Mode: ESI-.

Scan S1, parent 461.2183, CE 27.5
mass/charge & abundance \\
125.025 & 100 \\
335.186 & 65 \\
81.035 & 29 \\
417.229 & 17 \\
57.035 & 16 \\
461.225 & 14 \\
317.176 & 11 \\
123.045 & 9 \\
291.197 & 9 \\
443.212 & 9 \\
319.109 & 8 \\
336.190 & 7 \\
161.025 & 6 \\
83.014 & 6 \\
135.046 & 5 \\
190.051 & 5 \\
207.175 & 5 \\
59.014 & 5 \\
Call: Ion formula C25H33O8-; adduct and structure open.
Assigned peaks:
- 57.035 C3H5O-
- 59.014 C2H3O2-
- 81.035 C5H5O-
- 83.014 C4H3O2-
- 123.045 C7H7O2-
- 125.025 C6H5O3-
- 135.046 C8H7O2-
- 161.025 C9H5O3-
- 207.175 C14H23O-
- 291.197 C18H27O3-
- 317.176 C19H25O4-
- 417.229 C24H33O6- (CO2 lost)
- 461.225 precursor

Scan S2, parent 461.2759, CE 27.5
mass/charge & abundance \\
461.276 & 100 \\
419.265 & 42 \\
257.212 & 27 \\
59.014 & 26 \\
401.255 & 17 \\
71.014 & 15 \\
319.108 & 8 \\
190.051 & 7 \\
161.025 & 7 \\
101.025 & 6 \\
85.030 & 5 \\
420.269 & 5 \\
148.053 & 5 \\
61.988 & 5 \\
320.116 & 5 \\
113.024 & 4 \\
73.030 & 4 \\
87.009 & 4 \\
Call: Ion formula C23H41O9-; adduct and structure open.
Assigned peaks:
- 59.014 C2H3O2-
- 71.014 C3H3O2-
- 73.030 C3H5O2-
- 85.030 C4H5O2-
- 87.009 C3H3O3-
- 101.025 C4H5O3-
- 113.024 C5H5O3-
- 148.053 C9H8O2-•
- 161.025 C9H5O3-
- 257.212 C15H29O3-
- 401.255 C21H37O7- (C2H4O2 lost)
- 419.265 C21H39O8- (C2H2O lost)
- 461.276 precursor

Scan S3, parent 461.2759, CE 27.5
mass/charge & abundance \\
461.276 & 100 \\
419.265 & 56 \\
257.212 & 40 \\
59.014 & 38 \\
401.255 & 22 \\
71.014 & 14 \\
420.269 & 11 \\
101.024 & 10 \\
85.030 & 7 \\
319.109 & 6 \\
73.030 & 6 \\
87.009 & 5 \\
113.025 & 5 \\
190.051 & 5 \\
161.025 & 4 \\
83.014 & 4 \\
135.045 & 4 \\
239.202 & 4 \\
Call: Ion formula C23H41O9-; adduct and structure open.
Assigned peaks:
- 59.014 C2H3O2-
- 71.014 C3H3O2-
- 73.030 C3H5O2-
- 83.014 C4H3O2-
- 85.030 C4H5O2-
- 87.009 C3H3O3-
- 101.024 C4H5O3-
- 113.025 C5H5O3-
- 135.045 C8H7O2-
- 161.025 C9H5O3-
- 239.202 C15H27O2-
- 257.212 C15H29O3-
- 401.255 C21H37O7- (C2H4O2 lost)
- 419.265 C21H39O8- (C2H2O lost)
- 461.276 precursor

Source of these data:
Source given for the study: Nephrolepis auriculata
Instrument: Q Exactive
Study: Reference metabolome of Nephrolepis auriculata, several tissues, redundant spectra removed
